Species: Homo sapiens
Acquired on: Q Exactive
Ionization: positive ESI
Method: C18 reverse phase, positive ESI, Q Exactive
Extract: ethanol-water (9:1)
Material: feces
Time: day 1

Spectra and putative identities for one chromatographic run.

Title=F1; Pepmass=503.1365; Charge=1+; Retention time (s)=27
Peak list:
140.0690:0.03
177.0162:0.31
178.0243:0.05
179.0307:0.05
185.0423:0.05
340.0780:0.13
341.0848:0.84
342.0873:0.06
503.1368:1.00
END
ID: Ion C19H28NaO14+, likely [M+Na]+ of C19H28O14; structure open. Likely class: Organooxygen compounds. Confidence 0.98.
Ranked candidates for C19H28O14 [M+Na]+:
- COc1cc(O)cc(OC2OC(CO)C(O)C(O)C2O)c1OC1OC(CO)C(O)C(O)C1O (in silico), p=0.11
- COc1c(OC2OC(CO)C(O)C(O)C2O)ccc(OC2OC(CO)C(O)C(O)C2O)c1O (in silico), p=0.04
- COc1cc(OC2OC(CO)C(O)C(O)C2O)cc(O)c1OC1OC(CO)C(O)C(O)C1O (in silico), p=0.04
- not listed, p=0.81
Peaks:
- 177.0162 C7H6NaO4+
- 179.0307 C7H8NaO4+
- 185.0423 C6H10NaO5+
- 340.0780 C13H17NaO9+•
- 341.0848 C13H18NaO9+
- 503.1368 C19H28NaO14+ precursor

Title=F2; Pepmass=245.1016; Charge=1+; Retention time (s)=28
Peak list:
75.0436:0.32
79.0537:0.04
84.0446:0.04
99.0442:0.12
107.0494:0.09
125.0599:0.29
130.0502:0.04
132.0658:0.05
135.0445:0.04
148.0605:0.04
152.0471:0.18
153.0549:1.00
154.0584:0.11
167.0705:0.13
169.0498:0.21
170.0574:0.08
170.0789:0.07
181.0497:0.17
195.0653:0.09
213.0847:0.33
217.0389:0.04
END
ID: Ion C11H17O6+, likely [M+H]+ of C11H16O6; structure open. Confidence 0.93.
Peaks:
- 75.0436 C3H7O2+
- 79.0537 C6H7+
- 99.0442 C5H7O2+
- 107.0494 C7H7O+
- 125.0599 C7H9O2+
- 135.0445 C8H7O2+
- 152.0471 C8H8O3+•
- 153.0549 C8H9O3+
- 167.0705 C9H11O3+
- 169.0498 C8H9O4+
- 181.0497 C9H9O4+
- 195.0653 C10H11O4+

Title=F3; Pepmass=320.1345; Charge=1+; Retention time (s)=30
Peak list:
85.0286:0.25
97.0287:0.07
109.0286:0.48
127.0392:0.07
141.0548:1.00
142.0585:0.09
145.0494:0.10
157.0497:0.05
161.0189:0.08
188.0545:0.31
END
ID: Ion formula C13H22NO8+; adduct and structure open. Likely class: Organooxygen compounds. Confidence 1.00.
Peaks:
- 85.0286 C4H5O2+
- 97.0287 C5H5O2+
- 109.0286 C6H5O2+
- 127.0392 C6H7O3+
- 141.0548 C7H9O3+
- 145.0494 C6H9O4+
- 157.0497 C7H9O4+
- 188.0545 C7H10NO5+

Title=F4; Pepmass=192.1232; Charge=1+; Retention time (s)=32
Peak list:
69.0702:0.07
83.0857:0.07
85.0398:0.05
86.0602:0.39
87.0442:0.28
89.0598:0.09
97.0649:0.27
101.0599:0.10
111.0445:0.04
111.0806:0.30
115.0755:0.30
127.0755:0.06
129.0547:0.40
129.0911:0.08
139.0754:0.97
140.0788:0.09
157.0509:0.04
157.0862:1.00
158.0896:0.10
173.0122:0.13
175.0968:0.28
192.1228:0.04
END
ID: Ion formula C8H18NO4+; adduct and structure open. Confidence 1.00.
Peaks:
- 69.0702 C5H9+
- 83.0857 C6H11+
- 87.0442 C4H7O2+
- 89.0598 C4H9O2+
- 97.0649 C6H9O+
- 101.0599 C5H9O2+
- 111.0445 C6H7O2+
- 111.0806 C7H11O+
- 115.0755 C6H11O2+
- 127.0755 C7H11O2+
- 129.0547 C6H9O3+
- 129.0911 C7H13O2+
- 139.0754 C8H11O2+
- 157.0862 C8H13O3+
- 175.0968 C8H15O4+
- 192.1228 C8H18NO4+ precursor

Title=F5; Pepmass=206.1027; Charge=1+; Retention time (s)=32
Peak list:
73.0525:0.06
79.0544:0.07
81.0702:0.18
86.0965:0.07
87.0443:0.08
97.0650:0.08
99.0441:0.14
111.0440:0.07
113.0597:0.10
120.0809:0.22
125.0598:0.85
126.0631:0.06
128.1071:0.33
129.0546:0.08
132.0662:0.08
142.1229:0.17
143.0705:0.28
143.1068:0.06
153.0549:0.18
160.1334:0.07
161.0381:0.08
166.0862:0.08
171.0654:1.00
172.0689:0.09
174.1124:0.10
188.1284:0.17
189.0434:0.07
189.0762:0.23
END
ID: Ion formula C8H16NO5+; adduct and structure open. Confidence 1.00.
Peaks:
- 79.0544 C6H7+
- 81.0702 C6H9+
- 87.0443 C4H7O2+
- 97.0650 C6H9O+
- 99.0441 C5H7O2+
- 111.0440 C6H7O2+
- 113.0597 C6H9O2+
- 125.0598 C7H9O2+
- 129.0546 C6H9O3+
- 143.0705 C7H11O3+
- 153.0549 C8H9O3+
- 171.0654 C8H11O4+
- 189.0762 C8H13O5+

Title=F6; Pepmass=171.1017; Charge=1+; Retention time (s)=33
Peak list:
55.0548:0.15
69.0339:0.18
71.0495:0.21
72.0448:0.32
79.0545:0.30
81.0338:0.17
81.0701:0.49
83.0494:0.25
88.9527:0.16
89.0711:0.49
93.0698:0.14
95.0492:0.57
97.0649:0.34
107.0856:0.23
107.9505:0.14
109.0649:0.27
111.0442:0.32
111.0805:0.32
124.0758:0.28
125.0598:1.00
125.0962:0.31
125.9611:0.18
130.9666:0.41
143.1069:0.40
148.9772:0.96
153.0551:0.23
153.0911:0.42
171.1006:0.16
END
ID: Ion C9H15O3+, likely [M+H]+ of C9H14O3; structure open. Confidence 0.91.
Peaks:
- 55.0548 C4H7+
- 69.0339 C4H5O+
- 71.0495 C4H7O+
- 79.0545 C6H7+
- 81.0338 C5H5O+
- 81.0701 C6H9+
- 83.0494 C5H7O+
- 93.0698 C7H9+
- 95.0492 C6H7O+
- 97.0649 C6H9O+
- 107.0856 C8H11+
- 109.0649 C7H9O+
- 111.0442 C6H7O2+
- 111.0805 C7H11O+
- 125.0598 C7H9O2+
- 125.0962 C8H13O+
- 143.1069 C8H15O2+
- 153.0911 C9H13O2+
- 171.1006 C9H15O3+ precursor

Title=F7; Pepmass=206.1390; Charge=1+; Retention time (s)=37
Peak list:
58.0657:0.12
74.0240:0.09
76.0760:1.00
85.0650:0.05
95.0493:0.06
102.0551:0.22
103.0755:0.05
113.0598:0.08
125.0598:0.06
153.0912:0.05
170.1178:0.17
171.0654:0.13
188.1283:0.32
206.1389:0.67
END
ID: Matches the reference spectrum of Dexpanthenol. Formula C9H19NO4, ion [M+H]+, structure CC(C)(CO)C(O)C(=O)NCCCO. Belongs to Lipids and lipid-like molecules > Fatty Acyls.
Peaks:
- 58.0657 C3H8N+
- 74.0240 C2H4NO2+
- 76.0760 C3H10NO+
- 85.0650 C5H9O+
- 95.0493 C6H7O+
- 102.0551 C4H8NO2+
- 103.0755 C5H11O2+
- 113.0598 C6H9O2+
- 170.1178 C9H16NO2+
- 188.1283 C9H18NO3+
- 206.1389 C9H20NO4+ precursor

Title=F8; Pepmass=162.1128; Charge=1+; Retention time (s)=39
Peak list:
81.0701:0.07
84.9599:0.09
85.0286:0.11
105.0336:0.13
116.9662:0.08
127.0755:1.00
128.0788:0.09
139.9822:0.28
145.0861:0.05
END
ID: Ion C7H16NO3+, likely [M+NH4]+ of C7H12O3; structure open. Confidence 0.95.
Peaks:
- 81.0701 C6H9+
- 85.0286 C4H5O2+
- 127.0755 C7H11O2+
- 145.0861 C7H13O3+

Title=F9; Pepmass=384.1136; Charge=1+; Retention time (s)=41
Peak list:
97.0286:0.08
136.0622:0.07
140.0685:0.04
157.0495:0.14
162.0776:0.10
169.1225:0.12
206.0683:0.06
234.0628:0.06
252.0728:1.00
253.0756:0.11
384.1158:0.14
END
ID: Formula C14H17N5O8, ion [M+H]+. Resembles S-N6-succinyladenosine (O=C(O)CC(Nc1ncnc2c1ncn2C1OC(CO)C(O)C1O)C(=O)O) but not peak for peak; possibly an isomer. Class: Nucleosides, nucleotides, and analogues / Purine nucleosides.
Peaks:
- 136.0622 C5H6N5+
- 162.0776 C7H8N5+
- 206.0683 C8H8N5O2+
- 234.0628 C9H8N5O3+
- 252.0728 C9H10N5O4+
- 384.1158 C14H18N5O8+ precursor

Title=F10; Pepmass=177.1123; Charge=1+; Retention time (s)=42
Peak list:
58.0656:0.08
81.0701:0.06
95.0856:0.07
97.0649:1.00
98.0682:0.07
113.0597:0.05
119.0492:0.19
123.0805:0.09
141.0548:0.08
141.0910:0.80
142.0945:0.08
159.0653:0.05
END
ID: Ion C8H17O4+, likely [M+H]+ of C8H16O4; structure open. Confidence 0.96.
Ranked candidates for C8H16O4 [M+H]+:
- CC(O)C1(O)CCC(O)OC1C (in silico), p=0.18
- 2,3-Dihydropyrenophorolic acid, CC(O)CCC(O)CCC(=O)O, p=0.04
- not listed, p=0.78
Peaks:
- 81.0701 C6H9+
- 95.0856 C7H11+
- 97.0649 C6H9O+
- 113.0597 C6H9O2+
- 123.0805 C8H11O+
- 141.0910 C8H13O2+

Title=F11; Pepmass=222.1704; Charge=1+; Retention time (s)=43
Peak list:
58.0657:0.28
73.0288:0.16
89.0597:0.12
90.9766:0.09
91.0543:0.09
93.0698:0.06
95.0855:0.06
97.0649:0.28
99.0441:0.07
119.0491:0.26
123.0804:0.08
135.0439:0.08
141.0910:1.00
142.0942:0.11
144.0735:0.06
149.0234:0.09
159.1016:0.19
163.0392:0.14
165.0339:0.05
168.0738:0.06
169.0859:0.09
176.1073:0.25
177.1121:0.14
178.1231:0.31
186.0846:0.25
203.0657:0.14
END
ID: Ion formula C10H24NO4+; adduct and structure open. Confidence 0.94.
Peaks:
- 73.0288 C3H5O2+
- 89.0597 C4H9O2+
- 91.0543 C7H7+
- 93.0698 C7H9+
- 95.0855 C7H11+
- 97.0649 C6H9O+
- 99.0441 C5H7O2+
- 123.0804 C8H11O+
- 141.0910 C8H13O2+
- 159.1016 C8H15O3+
- 177.1121 C8H17O4+

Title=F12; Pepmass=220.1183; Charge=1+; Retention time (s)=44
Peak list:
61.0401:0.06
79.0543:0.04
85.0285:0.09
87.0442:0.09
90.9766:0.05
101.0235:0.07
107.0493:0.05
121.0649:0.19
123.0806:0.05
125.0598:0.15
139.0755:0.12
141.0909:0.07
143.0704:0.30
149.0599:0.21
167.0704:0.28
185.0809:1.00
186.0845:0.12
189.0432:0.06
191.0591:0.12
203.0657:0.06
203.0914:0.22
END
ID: Ion C9H18NO5+, likely [M+NH4]+ of C9H14O5; structure open. Confidence 0.99.
Peaks:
- 79.0543 C6H7+
- 85.0285 C4H5O2+
- 87.0442 C4H7O2+
- 101.0235 C4H5O3+
- 107.0493 C7H7O+
- 121.0649 C8H9O+
- 123.0806 C8H11O+
- 125.0598 C7H9O2+
- 139.0755 C8H11O2+
- 141.0909 C8H13O2+
- 143.0704 C7H11O3+
- 149.0599 C9H9O2+
- 167.0704 C9H11O3+
- 185.0809 C9H13O4+
- 203.0914 C9H15O5+

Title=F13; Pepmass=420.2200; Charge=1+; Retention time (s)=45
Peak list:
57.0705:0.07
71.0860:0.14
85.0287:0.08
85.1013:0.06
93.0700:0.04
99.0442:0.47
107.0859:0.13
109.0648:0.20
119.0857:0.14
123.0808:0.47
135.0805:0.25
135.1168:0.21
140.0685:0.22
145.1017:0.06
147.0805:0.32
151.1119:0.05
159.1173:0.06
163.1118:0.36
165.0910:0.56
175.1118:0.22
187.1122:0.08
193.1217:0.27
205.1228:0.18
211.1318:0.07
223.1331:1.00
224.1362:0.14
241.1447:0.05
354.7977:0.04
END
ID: Ion C19H34NO9+, likely [M+NH4]+ of C19H30O9; structure open. Confidence 0.94.
Peaks:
- 57.0705 C4H9+
- 71.0860 C5H11+
- 85.0287 C4H5O2+
- 85.1013 C6H13+
- 93.0700 C7H9+
- 99.0442 C5H7O2+
- 107.0859 C8H11+
- 109.0648 C7H9O+
- 119.0857 C9H11+
- 123.0808 C8H11O+
- 135.0805 C9H11O+
- 135.1168 C10H15+
- 145.1017 C11H13+
- 147.0805 C10H11O+
- 151.1119 C10H15O+
- 159.1173 C12H15+
- 163.1118 C11H15O+
- 165.0910 C10H13O2+
- 175.1118 C12H15O+
- 187.1122 C13H15O+
- 193.1217 C12H17O2+
- 205.1228 C13H17O2+
- 211.1318 C12H19O3+
- 223.1331 C13H19O3+
- 241.1447 C13H21O4+

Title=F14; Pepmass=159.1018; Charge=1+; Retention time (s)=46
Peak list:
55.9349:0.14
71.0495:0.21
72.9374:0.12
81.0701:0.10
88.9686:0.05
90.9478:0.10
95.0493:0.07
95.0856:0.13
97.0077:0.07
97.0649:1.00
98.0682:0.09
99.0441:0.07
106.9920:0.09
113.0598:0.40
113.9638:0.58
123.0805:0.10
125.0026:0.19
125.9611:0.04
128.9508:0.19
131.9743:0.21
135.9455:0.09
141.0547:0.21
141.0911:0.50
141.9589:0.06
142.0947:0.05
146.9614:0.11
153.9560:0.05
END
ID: Ion C8H15O3+, likely [M+H]+ of C8H14O3; structure open. Confidence 0.94.
Peaks:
- 71.0495 C4H7O+
- 81.0701 C6H9+
- 95.0493 C6H7O+
- 95.0856 C7H11+
- 97.0649 C6H9O+
- 99.0441 C5H7O2+
- 113.0598 C6H9O2+
- 123.0805 C8H11O+
- 141.0911 C8H13O2+

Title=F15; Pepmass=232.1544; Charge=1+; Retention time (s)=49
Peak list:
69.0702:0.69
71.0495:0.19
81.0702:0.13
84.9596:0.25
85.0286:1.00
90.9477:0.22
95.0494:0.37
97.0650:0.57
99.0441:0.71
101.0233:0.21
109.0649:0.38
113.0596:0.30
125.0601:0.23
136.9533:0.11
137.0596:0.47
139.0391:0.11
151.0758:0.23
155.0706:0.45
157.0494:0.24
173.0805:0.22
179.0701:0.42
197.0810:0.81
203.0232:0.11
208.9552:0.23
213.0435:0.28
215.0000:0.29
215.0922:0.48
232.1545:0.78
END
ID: acylcarnitine; CAR 4:0; C11H21NO4; [M+H]+.
Peaks:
- 69.0702 C5H9+
- 71.0495 C4H7O+
- 81.0702 C6H9+
- 85.0286 C4H5O2+
- 95.0494 C6H7O+
- 97.0650 C6H9O+
- 99.0441 C5H7O2+
- 101.0233 C4H5O3+
- 109.0649 C7H9O+
- 113.0596 C6H9O2+
- 125.0601 C7H9O2+
- 137.0596 C8H9O2+
- 151.0758 C9H11O2+
- 155.0706 C8H11O3+
- 173.0805 C8H13O4+
- 232.1545 C11H22NO4+ precursor

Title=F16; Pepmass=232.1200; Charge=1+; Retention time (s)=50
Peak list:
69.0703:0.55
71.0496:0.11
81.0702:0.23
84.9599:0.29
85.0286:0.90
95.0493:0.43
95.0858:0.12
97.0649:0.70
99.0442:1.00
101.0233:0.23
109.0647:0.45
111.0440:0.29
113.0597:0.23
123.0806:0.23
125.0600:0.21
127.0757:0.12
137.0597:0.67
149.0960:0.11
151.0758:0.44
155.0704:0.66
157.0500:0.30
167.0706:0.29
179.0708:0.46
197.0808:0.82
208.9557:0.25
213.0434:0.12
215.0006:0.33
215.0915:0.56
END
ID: Ion formula C10H18NO5+; adduct and structure open. Confidence 0.91.
Peaks:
- 69.0703 C5H9+
- 71.0496 C4H7O+
- 81.0702 C6H9+
- 85.0286 C4H5O2+
- 95.0493 C6H7O+
- 95.0858 C7H11+
- 97.0649 C6H9O+
- 99.0442 C5H7O2+
- 101.0233 C4H5O3+
- 109.0647 C7H9O+
- 111.0440 C6H7O2+
- 113.0597 C6H9O2+
- 123.0806 C8H11O+
- 125.0600 C7H9O2+
- 127.0757 C7H11O2+
- 137.0597 C8H9O2+
- 151.0758 C9H11O2+
- 155.0704 C8H11O3+
- 157.0500 C7H9O4+
- 167.0706 C9H11O3+
- 179.0708 C10H11O3+
- 197.0808 C10H13O4+
- 215.0915 C10H15O5+

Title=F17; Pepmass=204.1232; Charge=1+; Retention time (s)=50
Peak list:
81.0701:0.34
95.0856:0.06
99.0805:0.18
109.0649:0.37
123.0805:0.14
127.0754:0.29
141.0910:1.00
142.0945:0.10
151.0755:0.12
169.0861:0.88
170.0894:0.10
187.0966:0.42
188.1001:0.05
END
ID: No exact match. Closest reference: gamma-Octanolactone, CCCCC1CCC(=O)O1 ([M+NH4]+ 160.1332), shifted by +43.9898 (+CO2). Likely C9H14O4, observed as [M+NH4]+. The scaffold is a hypothesis.
Peaks:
- 81.0701 C6H9+
- 127.0754 C7H11O2+
- 141.0910 C8H13O2+
- 151.0755 C9H11O2+
- 169.0861 C9H13O3+
- 187.0966 C9H15O4+

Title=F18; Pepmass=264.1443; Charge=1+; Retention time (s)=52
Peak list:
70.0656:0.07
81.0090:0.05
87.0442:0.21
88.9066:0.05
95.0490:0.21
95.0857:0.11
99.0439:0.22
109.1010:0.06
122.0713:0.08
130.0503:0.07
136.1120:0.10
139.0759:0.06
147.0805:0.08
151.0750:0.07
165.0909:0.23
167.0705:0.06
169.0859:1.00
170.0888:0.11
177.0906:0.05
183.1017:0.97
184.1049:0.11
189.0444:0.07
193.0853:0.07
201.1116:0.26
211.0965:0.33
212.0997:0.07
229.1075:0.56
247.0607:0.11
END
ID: Ion C11H22NO6+, likely [M+NH4]+ of C11H18O6; structure open. Confidence 0.94.
Peaks:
- 87.0442 C4H7O2+
- 95.0490 C6H7O+
- 95.0857 C7H11+
- 99.0439 C5H7O2+
- 109.1010 C8H13+
- 139.0759 C8H11O2+
- 147.0805 C10H11O+
- 151.0750 C9H11O2+
- 165.0909 C10H13O2+
- 167.0705 C9H11O3+
- 169.0859 C9H13O3+
- 183.1017 C10H15O3+
- 193.0853 C11H13O3+
- 201.1116 C10H17O4+
- 211.0965 C11H15O4+
- 229.1075 C11H17O5+

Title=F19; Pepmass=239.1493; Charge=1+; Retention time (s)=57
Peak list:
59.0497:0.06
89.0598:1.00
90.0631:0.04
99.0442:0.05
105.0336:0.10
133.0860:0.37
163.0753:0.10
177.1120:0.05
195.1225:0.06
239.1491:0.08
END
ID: Ion formula C10H23O6+; adduct and structure open. Likely class: Organooxygen compounds. Possibly formed in the source. Confidence 1.00.
Peaks:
- 59.0497 C3H7O+
- 89.0598 C4H9O2+
- 99.0442 C5H7O2+
- 105.0336 C7H5O+
- 133.0860 C6H13O3+
- 177.1120 C8H17O4+
- 195.1225 C8H19O5+
- 239.1491 C10H23O6+ precursor

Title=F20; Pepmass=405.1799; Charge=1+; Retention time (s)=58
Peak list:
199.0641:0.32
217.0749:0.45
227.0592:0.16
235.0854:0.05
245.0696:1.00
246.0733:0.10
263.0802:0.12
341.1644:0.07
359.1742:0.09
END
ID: Unknown.

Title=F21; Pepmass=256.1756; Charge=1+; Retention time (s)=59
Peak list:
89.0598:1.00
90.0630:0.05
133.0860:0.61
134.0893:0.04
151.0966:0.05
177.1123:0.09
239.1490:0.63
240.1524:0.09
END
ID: C10H22O6, seen as [M+NH4]+; assigned to pentaethylene glycol, OCCOCCOCCOCCOCCO. Likely class: Organooxygen compounds. Confidence 0.91.
Ranked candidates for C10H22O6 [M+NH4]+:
- pentaethylene glycol, OCCOCCOCCOCCOCCO, p=0.91
- not listed, p=0.09
Peaks:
- 89.0598 C4H9O2+
- 133.0860 C6H13O3+
- 151.0966 C6H15O4+
- 177.1123 C8H17O4+
- 239.1490 C10H23O6+

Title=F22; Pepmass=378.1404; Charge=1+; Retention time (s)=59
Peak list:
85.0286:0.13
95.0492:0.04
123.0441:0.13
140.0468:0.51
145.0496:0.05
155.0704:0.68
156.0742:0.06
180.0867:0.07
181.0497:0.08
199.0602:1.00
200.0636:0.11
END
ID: Glucosyringic acid, COc1cc(C(=O)O)cc(OC)c1OC1OC(CO)C(O)C(O)C1O or a close isomer (C15H20O10, [M+NH4]+). Likely class: Tannins. Confidence 0.94.
Ranked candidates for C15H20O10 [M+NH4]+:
- Glucosyringic acid, COc1cc(C(=O)O)cc(OC)c1OC1OC(CO)C(O)C(O)C1O, p=0.40
- Benzoic acid + 1O, 2MeO, O-Hex, COc1cc(C(=O)OC2OC(CO)C(O)C(O)C2O)cc(OC)c1O, p=0.12
- not listed, p=0.48
Peaks:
- 85.0286 C4H5O2+
- 95.0492 C6H7O+
- 123.0441 C7H7O2+
- 140.0468 C7H8O3+•
- 145.0496 C6H9O4+
- 155.0704 C8H11O3+
- 180.0867 C6H14NO5+
- 181.0497 C9H9O4+
- 199.0602 C9H11O5+
